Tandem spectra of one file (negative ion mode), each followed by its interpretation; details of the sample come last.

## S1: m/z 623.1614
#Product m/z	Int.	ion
71.014	6.2	C3H3O2-
108.022	51.6	C6H4O2-•
109.030	10.5	C6H5O2-
134.037	26.0	C8H6O2-•
135.045	10.1	C8H7O2-
152.012	100.0	C7H4O4-•
153.019	5.2	C7H5O4-
161.024	5.3	C9H5O3-
179.035	9.6	C9H7O4-
193.050	8.0	C10H9O4-
225.113	4.5
429.103	13.1
447.114	31.6
623.161	85.1	precursor
Likely formula C28H32O16 ([M-H]-, ion C28H31O16-). (p = 0.99). Energy setting: 27.5.

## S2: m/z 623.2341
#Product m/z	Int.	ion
59.014	3.6
71.014	3.1
72.993	20.9	C2HO3-
113.024	4.4	C5H5O3-
119.050	100.0	C8H7O-
120.054	2.9
145.030	3.2
163.040	62.2	C9H7O3-
164.043	3.0
183.102	2.4
439.124	21.5
457.135	26.3
503.321	3.3
623.234	26.4	precursor
Likely formula C30H40O14 ([M-H]-, ion C30H39O14-). (p = 0.98). Energy setting: 27.5.

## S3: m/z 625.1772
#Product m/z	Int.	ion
71.014	6.4	C3H3O2-
85.030	3.5
93.035	2.9
101.025	3.1
101.040	6.4	C8H5-
113.024	2.7
115.003	2.6
117.034	2.4
119.050	100.0	C8H7O-
120.054	3.3
133.014	2.6
137.025	4.7	C7H5O3-
161.046	9.0	C6H9O5-
325.092	19.8
The ion is C28H33O16-. (p = 0.98). Energy setting: 27.5.

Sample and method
Study organism: Solanum nigrum
Instrument: Q Exactive
Dataset: Reference metabolome of Solanum nigrum, several tissues, redundant spectra removed
